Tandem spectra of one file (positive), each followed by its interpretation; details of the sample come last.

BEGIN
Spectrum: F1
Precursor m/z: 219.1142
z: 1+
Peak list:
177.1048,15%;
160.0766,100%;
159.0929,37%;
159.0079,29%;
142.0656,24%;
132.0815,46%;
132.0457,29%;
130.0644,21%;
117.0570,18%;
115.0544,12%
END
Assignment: Likely formula C12H14N2O2 ([M+H]+, ion C12H15N2O2+). Likely class: Indoles and derivatives. RT 2.1 min.
Possible structures for C12H14N2O2 [M+H]+ (probability): 8% 1-acetyl-1,2,3,3a,8,8ahexahydropyrrolo[2,3-b]indol-3a-ol, CC(=O)N1CCC2(O)c3ccccc3NC12 | 6% N-[2-(2-oxo-1,3-dihydroindol-3-yl)ethyl]acetamide, CC(=O)NCCC1C(=O)Nc2ccccc21 | 3% N-Acetylserotonin, CC(=O)NCCc1c[nH]c2ccc(O)cc12 | 83% other

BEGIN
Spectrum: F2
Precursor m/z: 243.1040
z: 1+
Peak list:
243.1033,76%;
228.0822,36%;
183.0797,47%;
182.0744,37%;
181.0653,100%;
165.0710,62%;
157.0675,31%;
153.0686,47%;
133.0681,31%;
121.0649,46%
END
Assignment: Likely formula C15H14O3 ([M+H]+, ion C15H15O3+). RT 2.6 min.

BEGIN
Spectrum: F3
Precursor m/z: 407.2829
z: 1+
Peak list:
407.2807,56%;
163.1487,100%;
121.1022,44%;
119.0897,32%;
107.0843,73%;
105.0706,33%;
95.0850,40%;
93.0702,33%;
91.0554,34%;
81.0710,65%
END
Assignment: The ion is C24H39O5+. RT 3.8 min.

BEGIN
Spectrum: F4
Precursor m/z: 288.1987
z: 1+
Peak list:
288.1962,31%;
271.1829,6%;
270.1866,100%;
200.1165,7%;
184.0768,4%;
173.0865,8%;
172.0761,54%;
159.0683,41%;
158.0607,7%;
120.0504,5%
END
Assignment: The ion is C18H26NO2+. Likely class: Quinolines and derivatives. RT 2.8 min.

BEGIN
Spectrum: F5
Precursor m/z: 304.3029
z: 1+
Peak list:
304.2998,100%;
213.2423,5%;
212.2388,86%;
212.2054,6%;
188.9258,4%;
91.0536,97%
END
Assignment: Benzododecinium, CCCCCCCCCCCC[N+](C)(C)Cc1ccccc1 or a close isomer (C21H38N, [M]+). Likely class: Benzene and substituted derivatives. RT 7.7 min.
Possible structures for C21H38N [M]+ (probability): 48% Benzododecinium, CCCCCCCCCCCC[N+](C)(C)Cc1ccccc1 | 52% other

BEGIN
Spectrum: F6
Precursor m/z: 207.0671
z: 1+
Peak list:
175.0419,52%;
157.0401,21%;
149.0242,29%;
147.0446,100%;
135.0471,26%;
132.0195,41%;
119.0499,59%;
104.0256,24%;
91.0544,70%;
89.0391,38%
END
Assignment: The ion is C11H11O4+. RT 2.4 min.
Possible structures for C11H12O5 [M+H-H2O]+ (probability): 30% Sinapic acid, COc1cc(C=CC(=O)O)cc(OC)c1O | 70% other

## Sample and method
Instrument: Maxis II HD Bruker q-TOF
Run type: standard
Project: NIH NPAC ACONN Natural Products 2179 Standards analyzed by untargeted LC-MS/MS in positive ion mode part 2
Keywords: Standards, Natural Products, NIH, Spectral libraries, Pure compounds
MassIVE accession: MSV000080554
